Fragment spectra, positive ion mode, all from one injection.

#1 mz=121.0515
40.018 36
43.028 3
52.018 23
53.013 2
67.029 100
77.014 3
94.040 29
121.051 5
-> [M+H]+ of Purine (C5H4N4); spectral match. c1ncc2nc[nH]c2n1. Observed at 766 s.
Peak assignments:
m/z 40.018 C2H2N+
m/z 52.018 C3H2N+
m/z 67.029 C3H3N2+
m/z 94.040 C4H4N3+
m/z 121.051 precursor

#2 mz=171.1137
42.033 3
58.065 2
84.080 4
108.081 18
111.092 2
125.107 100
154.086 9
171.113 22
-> C8H15N2O2+; most likely C8H14N2O2 as [M+H]+. No structure assigned. Likely class: Carboxylic acids and derivatives. (p = 0.90). Observed at 779 s.
Peak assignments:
m/z 84.080 C5H10N+
m/z 108.081 C7H10N+
m/z 125.107 C7H13N2+
m/z 154.086 C8H12NO2+
m/z 171.113 precursor

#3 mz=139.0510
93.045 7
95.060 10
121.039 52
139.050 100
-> [M+H]+ of Urocanic acid (C6H6N2O2); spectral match. O=C(O)C=Cc1cnc[nH]1. Observed at 772 s.
Peak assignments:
m/z 93.045 C5H5N2+
m/z 95.060 C5H7N2+
m/z 121.039 C6H5N2O+
m/z 139.050 precursor

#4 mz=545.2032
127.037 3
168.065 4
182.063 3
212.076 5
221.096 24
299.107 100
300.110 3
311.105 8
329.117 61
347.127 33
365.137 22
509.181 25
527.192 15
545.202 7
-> Level 4: C22H25FN10O6 | [M+H]+. Observed at 748 s.
Peak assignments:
m/z 311.105 C15H12FN6O+
m/z 365.137 C16H14FN10+
m/z 509.181 C22H22FN10O4+
m/z 527.192 C22H24FN10O5+
m/z 545.202 precursor

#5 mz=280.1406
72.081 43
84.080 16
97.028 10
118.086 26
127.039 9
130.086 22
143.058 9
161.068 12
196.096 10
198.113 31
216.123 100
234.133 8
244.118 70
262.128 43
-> Level 3: related to the [M+H]+ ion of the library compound, CC(C)(C)C(N)C(=O)OCC(=O)C(O)C(O)C(O)CO, with -CH2 (-14.0157 Da). Ion C11H22NO7+, neutral C11H21NO7. Likely change: one CH2 fewer (demethylated form or lower homolog). Treat the relationship as a lead only. Observed at 757 s.
Peak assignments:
m/z 72.081 C4H10N+
m/z 84.080 C5H10N+
m/z 97.028 C5H5O2+
m/z 118.086 C5H12NO2+
m/z 130.086 C6H12NO2+
m/z 196.096 C10H14NO3+
m/z 198.113 C10H16NO3+
m/z 216.123 C10H18NO4+
m/z 234.133 C10H20NO5+
m/z 244.118 C11H18NO5+
m/z 262.128 C11H20NO6+

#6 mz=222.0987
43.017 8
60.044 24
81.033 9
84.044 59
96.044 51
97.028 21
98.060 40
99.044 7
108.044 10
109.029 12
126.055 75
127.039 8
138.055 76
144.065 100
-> C8H16NO6+; most likely C8H15NO6 as [M+H]+. No structure assigned. (p = 1.00). Observed at 782 s.
Peak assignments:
m/z 43.017 C2H3O+
m/z 60.044 C2H6NO+
m/z 81.033 C5H5O+
m/z 84.044 C4H6NO+
m/z 96.044 C5H6NO+
m/z 97.028 C5H5O2+
m/z 98.060 C5H8NO+
m/z 99.044 C5H7O2+
m/z 108.044 C6H6NO+
m/z 109.029 C6H5O2+
m/z 126.055 C6H8NO2+
m/z 127.039 C6H7O3+
m/z 138.055 C7H8NO2+
m/z 144.065 C6H10NO3+
Ranked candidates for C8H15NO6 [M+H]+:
N-acetylglucosamine, CC(=O)NC1C(O)OC(CO)C(O)C1O: 0.38
N-Acetyl-D-Mannosamine, CC(=O)NC(C=O)C(O)C(O)C(O)CO: 0.11
CC(=O)NC(C(=O)C(O)CO)C(O)CO: 0.04
other: 0.47

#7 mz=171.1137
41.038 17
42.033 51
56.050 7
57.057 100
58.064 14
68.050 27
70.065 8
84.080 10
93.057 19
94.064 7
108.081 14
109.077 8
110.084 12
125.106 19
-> C8H15N2O2+; most likely C8H14N2O2 as [M+H]+. No structure assigned. (p = 0.96). Observed at 774 s.
Peak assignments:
m/z 41.038 C3H5+
m/z 42.033 C2H4N+
m/z 56.050 C3H6N+
m/z 58.064 C3H8N+
m/z 68.050 C4H6N+
m/z 70.065 C4H8N+
m/z 84.080 C5H10N+
m/z 93.057 C6H7N+•
m/z 94.064 C6H8N+
m/z 108.081 C7H10N+
m/z 109.077 C6H9N2+
m/z 125.106 C7H13N2+

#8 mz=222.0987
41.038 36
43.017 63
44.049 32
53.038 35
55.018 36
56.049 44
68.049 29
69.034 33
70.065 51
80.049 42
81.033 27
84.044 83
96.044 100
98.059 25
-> C8H16NO6+; most likely C8H15NO6 as [M+H]+. No structure assigned. Likely class: Organooxygen compounds. (p = 1.00). Observed at 783 s.
Peak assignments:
m/z 41.038 C3H5+
m/z 43.017 C2H3O+
m/z 44.049 C2H6N+
m/z 53.038 C4H5+
m/z 55.018 C3H3O+
m/z 56.049 C3H6N+
m/z 68.049 C4H6N+
m/z 69.034 C4H5O+
m/z 70.065 C4H8N+
m/z 80.049 C5H6N+
m/z 81.033 C5H5O+
m/z 84.044 C4H6NO+
m/z 96.044 C5H6NO+
m/z 98.059 C5H8NO+
Ranked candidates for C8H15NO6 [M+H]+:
N-Acetyl-D-Mannosamine, CC(=O)NC(C=O)C(O)C(O)C(O)CO: 0.19
N-acetylglucosamine, CC(=O)NC1C(O)OC(CO)C(O)C1O: 0.16
other: 0.65

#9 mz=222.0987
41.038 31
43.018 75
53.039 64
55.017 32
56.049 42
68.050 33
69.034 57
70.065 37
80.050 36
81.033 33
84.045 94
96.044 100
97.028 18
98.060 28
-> C8H16NO6+; most likely C8H15NO6 as [M+H]+. No structure assigned. Likely class: Organooxygen compounds. (p = 1.00). Observed at 786 s.
Peak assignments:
m/z 41.038 C3H5+
m/z 43.018 C2H3O+
m/z 53.039 C4H5+
m/z 55.017 C3H3O+
m/z 56.049 C3H6N+
m/z 68.050 C4H6N+
m/z 69.034 C4H5O+
m/z 70.065 C4H8N+
m/z 80.050 C5H6N+
m/z 81.033 C5H5O+
m/z 84.045 C4H6NO+
m/z 96.044 C5H6NO+
m/z 97.028 C5H5O2+
m/z 98.060 C5H8NO+
Ranked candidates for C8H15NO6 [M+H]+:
N-Acetyl-D-Mannosamine, CC(=O)NC(C=O)C(O)C(O)C(O)CO: 0.19
N-acetylglucosamine, CC(=O)NC1C(O)OC(CO)C(O)C1O: 0.16
other: 0.65

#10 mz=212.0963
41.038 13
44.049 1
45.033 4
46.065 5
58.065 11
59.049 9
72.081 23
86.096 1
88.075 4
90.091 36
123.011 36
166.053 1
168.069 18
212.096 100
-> Ion formula C7H18NO4S+; adduct and structure open. (p = 1.00). Observed at 791 s.
Peak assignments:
m/z 41.038 C3H5+
m/z 45.033 C2H5O+
m/z 46.065 C2H8N+
m/z 58.065 C3H8N+
m/z 59.049 C3H7O+
m/z 72.081 C4H10N+
m/z 88.075 C4H10NO+
m/z 90.091 C4H12NO+
m/z 123.011 C3H7O3S+
m/z 168.069 C5H14NO3S+
m/z 212.096 precursor

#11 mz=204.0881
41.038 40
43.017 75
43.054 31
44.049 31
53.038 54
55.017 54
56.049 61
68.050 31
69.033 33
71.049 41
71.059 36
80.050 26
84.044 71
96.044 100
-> Ion formula C8H14NO5+; adduct and structure open. (p = 1.00). Observed at 788 s.
Peak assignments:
m/z 41.038 C3H5+
m/z 43.017 C2H3O+
m/z 43.054 C3H7+
m/z 44.049 C2H6N+
m/z 53.038 C4H5+
m/z 55.017 C3H3O+
m/z 56.049 C3H6N+
m/z 68.050 C4H6N+
m/z 69.033 C4H5O+
m/z 71.049 C4H7O+
m/z 80.050 C5H6N+
m/z 84.044 C4H6NO+
m/z 96.044 C5H6NO+

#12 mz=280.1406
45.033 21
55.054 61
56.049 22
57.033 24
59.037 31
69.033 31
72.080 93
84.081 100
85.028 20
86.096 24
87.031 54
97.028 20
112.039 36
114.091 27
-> C11H22NO7+; most likely C11H21NO7 as [M+H]+. No structure assigned. (p = 0.95). Observed at 754 s.
Peak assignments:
m/z 45.033 C2H5O+
m/z 55.054 C4H7+
m/z 56.049 C3H6N+
m/z 57.033 C3H5O+
m/z 69.033 C4H5O+
m/z 72.080 C4H10N+
m/z 84.081 C5H10N+
m/z 85.028 C4H5O2+
m/z 86.096 C5H12N+
m/z 97.028 C5H5O2+
m/z 112.039 C5H6NO2+
m/z 114.091 C6H12NO+
Ranked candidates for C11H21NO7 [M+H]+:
CC(C)C(NCC(=O)C(O)C(O)C(O)CO)C(=O)O: 0.10
N-(1-deoxy-fructopyranos-1-yl)-valine betaine, CC(C)C(NCC1(O)OCC(O)C(O)C1O)C(=O)O: 0.09
N-(1-Deoxy-1-fructosyl)valine, CC(C)C(NCC1(O)OC(CO)C(O)C1O)C(=O)O: 0.07
other: 0.74

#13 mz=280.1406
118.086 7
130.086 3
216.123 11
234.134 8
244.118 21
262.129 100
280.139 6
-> C11H22NO7+; most likely C11H21NO7 as [M+H]+. No structure assigned. (p = 0.99). Observed at 757 s.
Peak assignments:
m/z 118.086 C5H12NO2+
m/z 216.123 C10H18NO4+
m/z 234.134 C10H20NO5+
m/z 244.118 C11H18NO5+
m/z 262.129 C11H20NO6+
m/z 280.139 precursor
Ranked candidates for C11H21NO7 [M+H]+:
CC(C)C(NCC(=O)C(O)C(O)C(O)CO)C(=O)O: 0.10
N-(1-Deoxy-1-fructosyl)valine, CC(C)C(NCC1(O)OC(CO)C(O)C1O)C(=O)O: 0.08
N-(1-deoxy-fructopyranos-1-yl)-valine betaine, CC(C)C(NCC1(O)OCC(O)C(O)C1O)C(=O)O: 0.08
other: 0.74

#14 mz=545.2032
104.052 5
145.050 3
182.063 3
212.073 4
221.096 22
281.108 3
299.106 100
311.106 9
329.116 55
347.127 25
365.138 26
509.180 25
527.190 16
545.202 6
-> C23H27F2N10O2S+ fits the precursor and fragments; [M+H]+ of C23H26F2N10O2S. Structure not assigned. Observed at 752 s.
Peak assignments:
m/z 104.052 C4H10NS+
m/z 509.180 C23H23F2N10S+
m/z 527.190 C23H25F2N10OS+
m/z 545.202 precursor

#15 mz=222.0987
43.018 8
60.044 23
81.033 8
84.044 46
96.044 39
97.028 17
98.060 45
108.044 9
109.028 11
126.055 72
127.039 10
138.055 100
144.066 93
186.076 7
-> C8H16NO6+; most likely C8H15NO6 as [M+H]+. No structure assigned. (p = 1.00). Observed at 785 s.
Peak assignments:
m/z 43.018 C2H3O+
m/z 60.044 C2H6NO+
m/z 81.033 C5H5O+
m/z 84.044 C4H6NO+
m/z 96.044 C5H6NO+
m/z 97.028 C5H5O2+
m/z 98.060 C5H8NO+
m/z 108.044 C6H6NO+
m/z 109.028 C6H5O2+
m/z 126.055 C6H8NO2+
m/z 127.039 C6H7O3+
m/z 138.055 C7H8NO2+
m/z 144.066 C6H10NO3+
m/z 186.076 C8H12NO4+
Ranked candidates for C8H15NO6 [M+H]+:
N-acetylglucosamine, CC(=O)NC1C(O)OC(CO)C(O)C1O: 0.38
N-Acetyl-D-Mannosamine, CC(=O)NC(C=O)C(O)C(O)C(O)CO: 0.11
CC(=O)NC(C(=O)C(O)CO)C(O)CO: 0.04
other: 0.47

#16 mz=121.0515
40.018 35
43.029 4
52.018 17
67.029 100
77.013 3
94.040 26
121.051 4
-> Level 2: Purine | C5H4N4 | [M+H]+ | c1ncc2nc[nH]c2n1. Observed at 768 s.
Peak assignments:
m/z 40.018 C2H2N+
m/z 52.018 C3H2N+
m/z 67.029 C3H3N2+
m/z 94.040 C4H4N3+
m/z 121.051 precursor

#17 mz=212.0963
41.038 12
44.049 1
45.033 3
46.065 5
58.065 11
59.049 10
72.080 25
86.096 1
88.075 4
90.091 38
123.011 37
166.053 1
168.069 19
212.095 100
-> Ion formula C7H18NO4S+; adduct and structure open. (p = 1.00). Observed at 764 s.
Peak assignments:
m/z 41.038 C3H5+
m/z 45.033 C2H5O+
m/z 46.065 C2H8N+
m/z 58.065 C3H8N+
m/z 59.049 C3H7O+
m/z 72.080 C4H10N+
m/z 88.075 C4H10NO+
m/z 90.091 C4H12NO+
m/z 123.011 C3H7O3S+
m/z 168.069 C5H14NO3S+
m/z 212.095 precursor

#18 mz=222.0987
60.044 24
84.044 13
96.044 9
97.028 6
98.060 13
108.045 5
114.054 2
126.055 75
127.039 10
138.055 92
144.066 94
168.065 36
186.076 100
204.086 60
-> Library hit: N-acetylglucosamine; C8H15NO6; [M+H]+; OC1OC(CO)C(O)C(O)C1NC(C)=O. Alternative with the same formula: N-Acetyl-D-Mannosamine (CC(=O)NC(C=O)C(O)C(O)C(O)CO). Observed at 785 s.
Peak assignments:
m/z 60.044 C2H6NO+
m/z 84.044 C4H6NO+
m/z 96.044 C5H6NO+
m/z 97.028 C5H5O2+
m/z 98.060 C5H8NO+
m/z 108.045 C6H6NO+
m/z 114.054 C5H8NO2+
m/z 126.055 C6H8NO2+
m/z 127.039 C6H7O3+
m/z 138.055 C7H8NO2+
m/z 144.066 C6H10NO3+
m/z 168.065 C8H10NO3+
m/z 186.076 C8H12NO4+
m/z 204.086 C8H14NO5+

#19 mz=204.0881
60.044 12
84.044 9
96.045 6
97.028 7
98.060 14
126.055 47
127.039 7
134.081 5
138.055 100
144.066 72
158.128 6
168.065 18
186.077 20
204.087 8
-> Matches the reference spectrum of N-acetylglucosamine. Formula C8H15NO6, ion [M+H-H2O]+, structure CC(=O)NC1C(O)OC(CO)C(O)C1O. Could also be N-Acetyl-D-Mannosamine (CC(=O)NC(C=O)C(O)C(O)C(O)CO). Observed at 792 s.
Peak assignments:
m/z 60.044 C2H6NO+
m/z 84.044 C4H6NO+
m/z 96.045 C5H6NO+
m/z 97.028 C5H5O2+
m/z 98.060 C5H8NO+
m/z 126.055 C6H8NO2+
m/z 127.039 C6H7O3+
m/z 138.055 C7H8NO2+
m/z 144.066 C6H10NO3+
m/z 168.065 C8H10NO3+
m/z 186.077 C8H12NO4+
m/z 204.087 precursor

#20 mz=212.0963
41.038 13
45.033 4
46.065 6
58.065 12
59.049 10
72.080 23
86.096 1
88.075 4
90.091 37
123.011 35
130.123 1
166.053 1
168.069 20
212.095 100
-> Ion formula C7H18NO4S+; adduct and structure open. (p = 1.00). Observed at 760 s.
Peak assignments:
m/z 41.038 C3H5+
m/z 45.033 C2H5O+
m/z 46.065 C2H8N+
m/z 58.065 C3H8N+
m/z 59.049 C3H7O+
m/z 72.080 C4H10N+
m/z 88.075 C4H10NO+
m/z 90.091 C4H12NO+
m/z 123.011 C3H7O3S+
m/z 168.069 C5H14NO3S+
m/z 212.095 precursor

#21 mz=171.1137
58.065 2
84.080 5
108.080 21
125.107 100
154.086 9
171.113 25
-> C8H15N2O2+; most likely C8H14N2O2 as [M+H]+. No structure assigned. (p = 0.90). Observed at 774 s.
Peak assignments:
m/z 84.080 C5H10N+
m/z 108.080 C7H10N+
m/z 125.107 C7H13N2+
m/z 154.086 C8H12NO2+
m/z 171.113 precursor

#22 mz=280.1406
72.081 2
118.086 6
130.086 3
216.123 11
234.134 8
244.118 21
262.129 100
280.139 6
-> C11H22NO7+; most likely C11H21NO7 as [M+H]+. No structure assigned. (p = 0.99). Observed at 753 s.
Peak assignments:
m/z 118.086 C5H12NO2+
m/z 216.123 C10H18NO4+
m/z 234.134 C10H20NO5+
m/z 244.118 C11H18NO5+
m/z 262.129 C11H20NO6+
m/z 280.139 precursor
Ranked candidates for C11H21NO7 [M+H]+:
CC(C)C(NCC(=O)C(O)C(O)C(O)CO)C(=O)O: 0.10
N-(1-Deoxy-1-fructosyl)valine, CC(C)C(NCC1(O)OC(CO)C(O)C1O)C(=O)O: 0.08
N-(1-deoxy-fructopyranos-1-yl)-valine betaine, CC(C)C(NCC1(O)OCC(O)C(O)C1O)C(=O)O: 0.08
other: 0.74

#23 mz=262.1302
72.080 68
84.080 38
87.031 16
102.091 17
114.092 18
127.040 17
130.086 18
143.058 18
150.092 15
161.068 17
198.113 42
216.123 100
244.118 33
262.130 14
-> Ion formula C11H20NO6+; adduct and structure open. (p = 1.00). Observed at 759 s.
Peak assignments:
m/z 72.080 C4H10N+
m/z 84.080 C5H10N+
m/z 102.091 C5H12NO+
m/z 114.092 C6H12NO+
m/z 130.086 C6H12NO2+
m/z 150.092 C9H12NO+
m/z 198.113 C10H16NO3+
m/z 216.123 C10H18NO4+
m/z 244.118 C11H18NO5+
m/z 262.130 precursor

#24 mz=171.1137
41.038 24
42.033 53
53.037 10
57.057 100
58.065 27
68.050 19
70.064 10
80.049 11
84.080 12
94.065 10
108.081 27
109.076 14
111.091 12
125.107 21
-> C8H15N2O2+; most likely C8H14N2O2 as [M+H]+. No structure assigned. (p = 0.96). Observed at 779 s.
Peak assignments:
m/z 41.038 C3H5+
m/z 42.033 C2H4N+
m/z 58.065 C3H8N+
m/z 68.050 C4H6N+
m/z 80.049 C5H6N+
m/z 84.080 C5H10N+
m/z 94.065 C6H8N+
m/z 108.081 C7H10N+
m/z 109.076 C6H9N2+
m/z 111.091 C6H11N2+
m/z 125.107 C7H13N2+

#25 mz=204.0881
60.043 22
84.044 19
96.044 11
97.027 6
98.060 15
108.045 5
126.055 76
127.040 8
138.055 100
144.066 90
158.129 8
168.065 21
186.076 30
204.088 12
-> Ion formula C8H14NO5+; adduct and structure open. Likely class: Organooxygen compounds. (p = 1.00). Observed at 787 s.
Peak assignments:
m/z 60.043 C2H6NO+
m/z 84.044 C4H6NO+
m/z 96.044 C5H6NO+
m/z 97.027 C5H5O2+
m/z 98.060 C5H8NO+
m/z 126.055 C6H8NO2+
m/z 127.040 C6H7O3+
m/z 138.055 C7H8NO2+
m/z 144.066 C6H10NO3+
m/z 168.065 C8H10NO3+
m/z 186.076 C8H12NO4+
m/z 204.088 precursor

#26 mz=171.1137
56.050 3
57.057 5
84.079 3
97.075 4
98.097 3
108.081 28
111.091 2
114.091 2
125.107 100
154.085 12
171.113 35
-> C8H15N2O2+; most likely C8H14N2O2 as [M+H]+. No structure assigned. (p = 0.90). Observed at 747 s.
Peak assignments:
m/z 108.081 C7H10N+
m/z 125.107 C7H13N2+
m/z 154.085 C8H12NO2+
m/z 171.113 precursor

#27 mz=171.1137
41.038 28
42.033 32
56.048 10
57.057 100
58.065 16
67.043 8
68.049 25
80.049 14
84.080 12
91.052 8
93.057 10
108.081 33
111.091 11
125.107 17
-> C8H15N2O2+; most likely C8H14N2O2 as [M+H]+. No structure assigned. (p = 0.96). Observed at 748 s.
Peak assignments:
m/z 41.038 C3H5+
m/z 42.033 C2H4N+
m/z 58.065 C3H8N+
m/z 68.049 C4H6N+
m/z 80.049 C5H6N+
m/z 84.080 C5H10N+
m/z 93.057 C6H7N+•
m/z 108.081 C7H10N+
m/z 111.091 C6H11N2+
m/z 125.107 C7H13N2+

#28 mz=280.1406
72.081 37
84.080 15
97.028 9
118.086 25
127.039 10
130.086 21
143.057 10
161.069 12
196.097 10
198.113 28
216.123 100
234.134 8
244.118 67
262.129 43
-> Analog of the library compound (CC(C)(C)C(N)C(=O)OCC(=O)C(O)C(O)C(O)CO); mass difference -14.0157, -CH2. Formula C11H21NO7, [M+H]+. Reads as one CH2 fewer (demethylated form or lower homolog). The link is tentative. Observed at 754 s.
Peak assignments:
m/z 72.081 C4H10N+
m/z 84.080 C5H10N+
m/z 97.028 C5H5O2+
m/z 118.086 C5H12NO2+
m/z 130.086 C6H12NO2+
m/z 196.097 C10H14NO3+
m/z 198.113 C10H16NO3+
m/z 216.123 C10H18NO4+
m/z 234.134 C10H20NO5+
m/z 244.118 C11H18NO5+
m/z 262.129 C11H20NO6+

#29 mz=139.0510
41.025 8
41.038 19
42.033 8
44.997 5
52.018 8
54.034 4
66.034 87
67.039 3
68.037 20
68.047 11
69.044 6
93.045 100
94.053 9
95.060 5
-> Level 2: Urocanic acid | C6H6N2O2 | [M+H]+ | O=C(O)C=Cc1cnc[nH]1 Regioisomers cannot be ruled out by MS2. Observed at 773 s.
Peak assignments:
m/z 41.038 C3H5+
m/z 42.033 C2H4N+
m/z 44.997 CHO2+
m/z 52.018 C3H2N+
m/z 54.034 C3H4N+
m/z 66.034 C4H4N+
m/z 69.044 C3H5N2+
m/z 93.045 C5H5N2+
m/z 95.060 C5H7N2+

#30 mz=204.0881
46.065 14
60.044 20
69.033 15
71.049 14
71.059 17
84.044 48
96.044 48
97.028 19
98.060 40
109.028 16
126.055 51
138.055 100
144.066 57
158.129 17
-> [M+H-H2O]+ of N-acetylglucosamine (C8H15NO6); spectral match. CC(=O)NC1C(O)OC(CO)C(O)C1O The spectrum does not separate it from N-Acetyl-D-Mannosamine (CC(=O)NC(C=O)C(O)C(O)C(O)CO). Observed at 792 s.
Peak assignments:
m/z 60.044 C2H6NO+
m/z 69.033 C4H5O+
m/z 71.049 C4H7O+
m/z 84.044 C4H6NO+
m/z 96.044 C5H6NO+
m/z 97.028 C5H5O2+
m/z 98.060 C5H8NO+
m/z 109.028 C6H5O2+
m/z 126.055 C6H8NO2+
m/z 138.055 C7H8NO2+
m/z 144.066 C6H10NO3+

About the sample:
Organism: Mus musculus
MS platform: Agilent 6545 series quadrupole
Time: day 8
Strain: C57BL/6
Material: feces
Mouse group: C
Data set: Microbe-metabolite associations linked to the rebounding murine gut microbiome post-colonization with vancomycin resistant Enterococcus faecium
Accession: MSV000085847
